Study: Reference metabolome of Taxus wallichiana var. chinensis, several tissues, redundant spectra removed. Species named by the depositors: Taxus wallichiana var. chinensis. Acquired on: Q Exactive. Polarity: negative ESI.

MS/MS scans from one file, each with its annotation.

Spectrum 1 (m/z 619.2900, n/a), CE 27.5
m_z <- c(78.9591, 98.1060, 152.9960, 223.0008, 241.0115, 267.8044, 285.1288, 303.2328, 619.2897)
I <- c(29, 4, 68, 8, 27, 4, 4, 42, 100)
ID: Fragments are those of a lysophosphatidylinositol. Mass fits LPI 20:4, C29H49O12P, as [M-H]-.
Peak assignments: 619.2897 C29H48O12P- (precursor); 303.2328 C20H31O2-; 285.1288 C21H17O-; 241.0115 C6H10O8P-; 223.0008 C6H8O7P-; 152.9960 C3H6O5P-; 78.9591 O3P-

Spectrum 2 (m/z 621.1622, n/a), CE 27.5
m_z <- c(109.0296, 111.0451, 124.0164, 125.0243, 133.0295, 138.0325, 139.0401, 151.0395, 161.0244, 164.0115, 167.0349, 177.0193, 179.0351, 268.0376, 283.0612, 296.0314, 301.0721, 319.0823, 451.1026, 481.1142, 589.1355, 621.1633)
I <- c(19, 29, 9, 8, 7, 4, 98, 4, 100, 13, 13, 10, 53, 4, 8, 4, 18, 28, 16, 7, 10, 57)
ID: Ion C32H29O13-, likely [M-H]- of C32H30O13; structure open.
Peak assignments: 621.1633 C32H29O13- (precursor); 589.1355 C31H25O12- (loss of CH4O); 481.1142 C25H21O10-; 451.1026 C24H19O9-; 319.0823 C16H15O7-; 301.0721 C16H13O6-; 283.0612 C16H11O5-; 179.0351 C9H7O4-; 177.0193 C9H5O4-; 167.0349 C8H7O4-; 161.0244 C9H5O3-; 151.0395 C8H7O3-; 139.0401 C7H7O3-; 133.0295 C8H5O2-; 125.0243 C6H5O3-; 111.0451 C6H7O2-; 109.0296 C6H5O2-

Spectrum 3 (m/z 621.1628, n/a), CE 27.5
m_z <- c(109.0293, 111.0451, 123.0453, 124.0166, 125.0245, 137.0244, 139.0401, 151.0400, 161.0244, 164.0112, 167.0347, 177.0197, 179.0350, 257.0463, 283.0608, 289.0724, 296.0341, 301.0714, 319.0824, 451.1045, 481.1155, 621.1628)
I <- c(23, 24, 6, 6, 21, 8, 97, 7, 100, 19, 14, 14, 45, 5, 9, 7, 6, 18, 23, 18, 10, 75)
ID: Ion C32H29O13-, likely [M-H]- of C32H30O13; structure open.
Peak assignments: 621.1628 C32H29O13- (precursor); 481.1155 C25H21O10-; 451.1045 C24H19O9-; 319.0824 C16H15O7-; 301.0714 C16H13O6-; 289.0724 C15H13O6-; 283.0608 C16H11O5-; 257.0463 C14H9O5-; 179.0350 C9H7O4-; 177.0197 C9H5O4-; 167.0347 C8H7O4-; 161.0244 C9H5O3-; 151.0400 C8H7O3-; 139.0401 C7H7O3-; 137.0244 C7H5O3-; 125.0245 C6H5O3-; 123.0453 C7H7O2-; 111.0451 C6H7O2-; 109.0293 C6H5O2-

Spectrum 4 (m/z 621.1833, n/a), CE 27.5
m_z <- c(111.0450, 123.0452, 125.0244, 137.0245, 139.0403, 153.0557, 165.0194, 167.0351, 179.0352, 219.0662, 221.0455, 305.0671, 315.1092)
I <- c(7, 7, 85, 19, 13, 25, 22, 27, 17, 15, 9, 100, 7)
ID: Tentative composition C29H33O15-.
Peak assignments: 315.1092 C14H19O8-; 305.0671 C15H13O7-; 221.0455 C11H9O5-; 219.0662 C12H11O4-; 179.0352 C9H7O4-; 167.0351 C8H7O4-; 165.0194 C8H5O4-; 153.0557 C8H9O3-; 139.0403 C7H7O3-; 137.0245 C7H5O3-; 125.0244 C6H5O3-; 123.0452 C7H7O2-; 111.0450 C6H7O2-

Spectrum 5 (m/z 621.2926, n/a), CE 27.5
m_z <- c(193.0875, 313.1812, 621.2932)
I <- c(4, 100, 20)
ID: Composition C32H45O12-; not identified further.
Peak assignments: 621.2932 C32H45O12- (precursor); 313.1812 C20H25O3-; 193.0875 C11H13O3-

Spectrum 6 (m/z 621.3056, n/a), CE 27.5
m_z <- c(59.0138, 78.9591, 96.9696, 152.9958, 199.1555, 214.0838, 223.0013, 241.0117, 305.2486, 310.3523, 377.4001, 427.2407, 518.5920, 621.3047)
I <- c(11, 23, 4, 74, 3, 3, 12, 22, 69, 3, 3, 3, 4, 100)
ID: Level 3: LPI 20:3 | C29H51O12P | [M-H]-. Double-bond position and branching are not determined.
Peak assignments: 621.3047 C29H50O12P- (precursor); 427.2407 C26H36O3P-; 305.2486 C20H33O2-; 241.0117 C6H10O8P-; 223.0013 C6H8O7P-; 152.9958 C3H6O5P-; 96.9696 H2O4P-; 78.9591 O3P-; 59.0138 C2H3O2-

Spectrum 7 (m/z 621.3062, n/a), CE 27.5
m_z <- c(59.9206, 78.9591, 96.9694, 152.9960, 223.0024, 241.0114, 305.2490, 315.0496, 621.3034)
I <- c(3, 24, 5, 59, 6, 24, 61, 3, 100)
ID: [M-H]- of LPI 20:3, C29H51O12P (rule-based lipid annotation). The chain is known only by its carbons and double bonds.
Peak assignments: 621.3034 C29H50O12P- (precursor); 315.0496 C9H16O10P-; 305.2490 C20H33O2-; 241.0114 C6H10O8P-; 223.0024 C6H8O7P-; 152.9960 C3H6O5P-; 96.9694 H2O4P-; 78.9591 O3P-

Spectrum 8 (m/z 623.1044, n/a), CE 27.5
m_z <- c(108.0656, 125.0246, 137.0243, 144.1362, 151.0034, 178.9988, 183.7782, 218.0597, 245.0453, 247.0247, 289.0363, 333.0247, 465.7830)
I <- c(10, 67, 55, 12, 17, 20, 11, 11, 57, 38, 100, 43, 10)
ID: Ion C30H23O15-, likely [M-H]- of C30H24O15; structure open.
Peak assignments: 333.0247 C15H9O9-; 289.0363 C14H9O7-; 247.0247 C12H7O6-; 245.0453 C13H9O5-; 137.0243 C7H5O3-; 125.0246 C6H5O3-

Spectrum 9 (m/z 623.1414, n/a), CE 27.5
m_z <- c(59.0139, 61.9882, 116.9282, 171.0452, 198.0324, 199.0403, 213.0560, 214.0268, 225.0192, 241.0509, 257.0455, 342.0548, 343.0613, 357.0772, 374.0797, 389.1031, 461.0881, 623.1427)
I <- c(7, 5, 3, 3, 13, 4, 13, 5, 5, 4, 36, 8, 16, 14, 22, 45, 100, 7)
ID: Ion C31H27O14-, likely [M-H]- of C31H28O14; structure open.
Peak assignments: 623.1427 C31H27O14- (precursor); 461.0881 C25H17O9-; 389.1031 C23H17O6-; 374.0797 C22H14O6-•; 357.0772 C22H13O5-; 343.0613 C21H11O5-; 257.0455 C14H9O5-; 241.0509 C14H9O4-; 213.0560 C13H9O3-; 59.0139 C2H3O2-

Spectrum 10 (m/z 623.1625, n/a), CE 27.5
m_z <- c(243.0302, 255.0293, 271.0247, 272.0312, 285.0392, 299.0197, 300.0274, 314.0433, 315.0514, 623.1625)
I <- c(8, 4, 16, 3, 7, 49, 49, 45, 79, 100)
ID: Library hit: isorhamnetin-3-O-rutinoside; C28H32O16; [M-H]-; COc1cc(-c2oc3cc(O)cc(O)c3c(=O)c2OC2OC(COC3OC(C)C(O)C(O)C3O)C(O)C(O)C2O)ccc1O. Could also be COc1cc(-c2oc3cc(O)cc(O)c3c(=O)c2OCC2OC(OC3OC(C)C(O)C(O)C3O)C(O)C(O)C2O)ccc1O.
Peak assignments: 623.1625 C28H31O16- (precursor); 315.0514 C16H11O7-; 314.0433 C16H10O7-•; 300.0274 C15H8O7-•; 243.0302 C13H7O5-

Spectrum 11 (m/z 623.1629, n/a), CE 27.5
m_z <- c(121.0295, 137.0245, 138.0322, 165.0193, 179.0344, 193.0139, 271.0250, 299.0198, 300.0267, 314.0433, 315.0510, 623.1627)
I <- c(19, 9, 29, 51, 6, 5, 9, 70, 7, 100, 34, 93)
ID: Ion C28H31O16-, likely [M-H]- of C28H32O16; structure open.
Chance of each structure for C28H32O16 [M-H]-: COc1cc(O)c2c(=O)c(OC3OC(CO)C(O)C(O)C3OC3OC(C)C(O)C(O)C3O)c(-c3ccc(O)c(O)c3)oc2c1: 0.26; 7-O-Methylrutin, COc1cc(O)c2c(=O)c(OC3OC(COC4OC(C)C(O)C(O)C4O)C(O)C(O)C3O)c(-c3ccc(O)c(O)c3)oc2c1: 0.08; not listed: 0.66
Peak assignments: 623.1627 C28H31O16- (precursor); 315.0510 C16H11O7-; 314.0433 C16H10O7-•; 193.0139 C9H5O5-; 179.0344 C9H7O4-; 165.0193 C8H5O4-; 138.0322 C7H6O3-•; 137.0245 C7H5O3-; 121.0295 C7H5O2-

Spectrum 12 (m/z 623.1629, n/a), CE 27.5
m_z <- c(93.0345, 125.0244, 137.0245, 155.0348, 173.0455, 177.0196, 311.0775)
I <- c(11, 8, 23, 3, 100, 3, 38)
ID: Composition C28H31O16-; not identified further. Class: Organooxygen compounds.
Peak assignments: 311.0775 C14H15O8-; 173.0455 C7H9O5-; 137.0245 C7H5O3-; 125.0244 C6H5O3-; 93.0345 C6H5O-

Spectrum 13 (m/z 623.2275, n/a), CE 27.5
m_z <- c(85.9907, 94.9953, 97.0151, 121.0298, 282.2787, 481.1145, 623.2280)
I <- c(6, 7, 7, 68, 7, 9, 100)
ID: Unassigned.

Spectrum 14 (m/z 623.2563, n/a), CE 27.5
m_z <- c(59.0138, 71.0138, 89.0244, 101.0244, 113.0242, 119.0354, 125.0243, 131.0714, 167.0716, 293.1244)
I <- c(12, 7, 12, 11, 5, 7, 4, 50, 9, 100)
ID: Tentative composition C27H43O16-.
Peak assignments: 293.1244 C12H21O8-; 167.0716 C9H11O3-; 131.0714 C6H11O3-; 119.0354 C4H7O4-; 113.0242 C5H5O3-; 101.0244 C4H5O3-; 89.0244 C3H5O3-; 71.0138 C3H3O2-; 59.0138 C2H3O2-

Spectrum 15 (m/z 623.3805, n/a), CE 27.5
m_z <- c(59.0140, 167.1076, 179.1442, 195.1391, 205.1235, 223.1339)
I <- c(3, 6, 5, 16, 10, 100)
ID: Tentative composition C34H55O10-.
Peak assignments: 223.1339 C13H19O3-; 205.1235 C13H17O2-; 195.1391 C12H19O2-; 179.1442 C12H19O-; 167.1076 C10H15O2-

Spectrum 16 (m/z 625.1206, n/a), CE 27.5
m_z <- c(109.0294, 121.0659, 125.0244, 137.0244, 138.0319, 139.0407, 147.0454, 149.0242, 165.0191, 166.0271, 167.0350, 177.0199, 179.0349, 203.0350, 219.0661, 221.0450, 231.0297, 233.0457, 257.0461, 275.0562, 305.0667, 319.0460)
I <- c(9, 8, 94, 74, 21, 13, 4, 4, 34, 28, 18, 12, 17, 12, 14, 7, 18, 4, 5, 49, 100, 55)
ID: Tentative composition C30H25O15-.
Peak assignments: 319.0460 C15H11O8-; 305.0667 C15H13O7-; 275.0562 C14H11O6-; 257.0461 C14H9O5-; 233.0457 C12H9O5-; 231.0297 C12H7O5-; 221.0450 C11H9O5-; 219.0661 C12H11O4-; 203.0350 C11H7O4-; 179.0349 C9H7O4-; 177.0199 C9H5O4-; 167.0350 C8H7O4-; 166.0271 C8H6O4-•; 165.0191 C8H5O4-; 149.0242 C8H5O3-; 147.0454 C9H7O2-; 139.0407 C7H7O3-; 138.0319 C7H6O3-•; 137.0244 C7H5O3-; 125.0244 C6H5O3-; 121.0659 C8H9O-; 109.0294 C6H5O2-

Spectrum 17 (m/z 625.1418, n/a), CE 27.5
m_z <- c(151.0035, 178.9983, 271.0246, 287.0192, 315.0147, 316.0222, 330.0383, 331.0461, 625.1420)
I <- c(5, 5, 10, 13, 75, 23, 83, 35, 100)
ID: Ion C27H29O17-, likely [M-H]- of C27H30O17; structure open. Class: Flavonoids.
Peak assignments: 625.1420 C27H29O17- (precursor); 331.0461 C16H11O8-; 330.0383 C16H10O8-•; 316.0222 C15H8O8-•

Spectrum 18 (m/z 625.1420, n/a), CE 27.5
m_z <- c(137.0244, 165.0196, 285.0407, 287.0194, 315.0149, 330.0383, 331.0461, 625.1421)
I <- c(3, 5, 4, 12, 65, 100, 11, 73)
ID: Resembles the [M-H]- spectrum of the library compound (COc1cc(O)c2c(=O)c(OC3OC(CO)C(O)C(O)C3OC3OCC(O)C(O)C3O)c(-c3ccc(O)c(O)c3)oc2c1, m/z 609.1461); the precursor differs by +O. So [M-H]- of C27H30O17. Reads as an extra oxygen (hydroxylated or oxidized form).
Peak assignments: 625.1421 C27H29O17- (precursor); 331.0461 C16H11O8-; 330.0383 C16H10O8-•; 285.0407 C15H9O6-; 165.0196 C8H5O4-; 137.0244 C7H5O3-

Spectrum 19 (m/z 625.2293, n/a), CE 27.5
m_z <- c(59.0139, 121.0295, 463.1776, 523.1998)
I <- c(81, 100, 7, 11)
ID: Ion C33H37O12-, likely [M-H]- of C33H38O12; structure open.
Peak assignments: 463.1776 C27H27O7-; 121.0295 C7H5O2-; 59.0139 C2H3O2-

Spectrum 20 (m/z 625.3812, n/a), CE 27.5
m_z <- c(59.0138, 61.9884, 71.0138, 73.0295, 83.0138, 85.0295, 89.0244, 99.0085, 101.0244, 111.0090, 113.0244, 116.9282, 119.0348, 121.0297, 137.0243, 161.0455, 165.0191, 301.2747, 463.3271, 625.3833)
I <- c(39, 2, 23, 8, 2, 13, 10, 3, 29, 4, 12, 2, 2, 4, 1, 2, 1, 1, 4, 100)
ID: Ion C30H57O13-, likely [M-H]- of C30H58O13; structure open.
Peak assignments: 625.3833 C30H57O13- (precursor); 463.3271 C24H47O8-; 161.0455 C6H9O5-; 121.0297 C7H5O2-; 119.0348 C4H7O4-; 113.0244 C5H5O3-; 111.0090 C5H3O3-; 101.0244 C4H5O3-; 99.0085 C4H3O3-; 89.0244 C3H5O3-; 85.0295 C4H5O2-; 83.0138 C4H3O2-; 73.0295 C3H5O2-; 71.0138 C3H3O2-; 59.0138 C2H3O2-

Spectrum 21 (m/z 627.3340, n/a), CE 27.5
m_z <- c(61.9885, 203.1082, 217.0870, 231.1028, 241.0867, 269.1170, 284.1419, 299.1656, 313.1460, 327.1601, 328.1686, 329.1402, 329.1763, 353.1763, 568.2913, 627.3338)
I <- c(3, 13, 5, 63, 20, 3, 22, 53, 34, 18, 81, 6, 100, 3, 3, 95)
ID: Unknown.

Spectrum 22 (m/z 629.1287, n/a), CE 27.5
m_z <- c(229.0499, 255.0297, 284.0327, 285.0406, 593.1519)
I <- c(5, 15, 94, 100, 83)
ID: kaempferol-3-O-rutinoside, CC1OC(OCC2OC(Oc3c(-c4ccc(O)cc4)oc4cc(O)cc(O)c4c3=O)C(O)C(O)C2O)C(O)C(O)C1O or a close isomer (C27H30O15, [M+Cl]-).
Chance of each structure for C27H30O15 [M+Cl]-: kaempferol-3-O-rutinoside, CC1OC(OCC2OC(Oc3c(-c4ccc(O)cc4)oc4cc(O)cc(O)c4c3=O)C(O)C(O)C2O)C(O)C(O)C1O: 0.34; Kaempferol-7-O-neohesperidoside, CC1OC(OC2C(Oc3cc(O)c4c(=O)c(O)c(-c5ccc(O)cc5)oc4c3)OC(CO)C(O)C2O)C(O)C(O)C1O: 0.07; Kaempferol-3-O-glucosyl(1-2)rhamnoside, CC1OC(Oc2c(-c3ccc(O)cc3)oc3cc(O)cc(O)c3c2=O)C(OC2OC(CO)C(O)C(O)C2O)C(O)C1O: 0.06; Multiflorin B, CC1OC(Oc2c(-c3ccc(O)cc3)oc3cc(O)cc(O)c3c2=O)C(O)C(O)C1OC1OC(CO)C(O)C(O)C1O: 0.05; kaempfenol-3-rham(4)-gluc, CC1OC(OC2C(CO)OC(Oc3c(-c4ccc(O)cc4)oc4cc(O)cc(O)c4c3=O)C(O)C2O)C(O)C(O)C1O: 0.05; not listed: 0.43
Peak assignments: 593.1519 C27H29O15- (loss of HCl); 285.0406 C15H9O6-; 284.0327 C15H8O6-•; 229.0499 C13H9O4-

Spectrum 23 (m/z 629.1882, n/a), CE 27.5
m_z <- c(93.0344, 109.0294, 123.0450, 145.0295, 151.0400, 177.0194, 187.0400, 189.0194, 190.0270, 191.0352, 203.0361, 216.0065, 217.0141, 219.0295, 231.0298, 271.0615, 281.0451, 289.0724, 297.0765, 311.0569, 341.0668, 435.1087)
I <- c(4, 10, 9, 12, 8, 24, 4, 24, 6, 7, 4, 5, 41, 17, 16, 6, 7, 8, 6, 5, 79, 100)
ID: Composition C31H33O14-; not identified further.
Peak assignments: 435.1087 C24H19O8-; 341.0668 C18H13O7-; 311.0569 C17H11O6-; 297.0765 C17H13O5-; 289.0724 C15H13O6-; 281.0451 C16H9O5-; 271.0615 C15H11O5-; 231.0298 C12H7O5-; 219.0295 C11H7O5-; 203.0361 C11H7O4-; 191.0352 C10H7O4-; 177.0194 C9H5O4-; 151.0400 C8H7O3-; 145.0295 C9H5O2-; 123.0450 C7H7O2-; 109.0294 C6H5O2-

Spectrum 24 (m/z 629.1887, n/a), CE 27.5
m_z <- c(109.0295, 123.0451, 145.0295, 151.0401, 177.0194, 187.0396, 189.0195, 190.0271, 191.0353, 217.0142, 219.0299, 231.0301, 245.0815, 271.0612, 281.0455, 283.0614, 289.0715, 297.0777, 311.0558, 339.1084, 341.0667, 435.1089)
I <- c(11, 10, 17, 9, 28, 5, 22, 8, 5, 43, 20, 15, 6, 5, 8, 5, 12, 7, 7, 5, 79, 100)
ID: Composition C31H33O14-; not identified further.
Peak assignments: 435.1089 C24H19O8-; 341.0667 C18H13O7-; 339.1084 C16H19O8-; 311.0558 C17H11O6-; 297.0777 C17H13O5-; 289.0715 C15H13O6-; 283.0614 C16H11O5-; 281.0455 C16H9O5-; 271.0612 C15H11O5-; 245.0815 C14H13O4-; 231.0301 C12H7O5-; 219.0299 C11H7O5-; 191.0353 C10H7O4-; 187.0396 C11H7O3-; 177.0194 C9H5O4-; 151.0401 C8H7O3-; 145.0295 C9H5O2-; 123.0451 C7H7O2-; 109.0295 C6H5O2-

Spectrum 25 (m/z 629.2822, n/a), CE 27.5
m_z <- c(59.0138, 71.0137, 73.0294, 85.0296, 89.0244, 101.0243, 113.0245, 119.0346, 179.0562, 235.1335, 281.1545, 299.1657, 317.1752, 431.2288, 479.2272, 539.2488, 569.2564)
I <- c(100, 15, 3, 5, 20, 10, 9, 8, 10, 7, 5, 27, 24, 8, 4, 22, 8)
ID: Composition C30H45O14-; not identified further.
Peak assignments: 539.2488 C27H39O11- (loss of C3H6O3); 431.2288 C21H35O9-; 317.1752 C19H25O4-; 299.1657 C19H23O3-; 281.1545 C19H21O2-; 235.1335 C14H19O3-; 179.0562 C6H11O6-; 119.0346 C4H7O4-; 113.0245 C5H5O3-; 101.0243 C4H5O3-; 89.0244 C3H5O3-; 85.0296 C4H5O2-; 71.0137 C3H3O2-; 59.0138 C2H3O2-
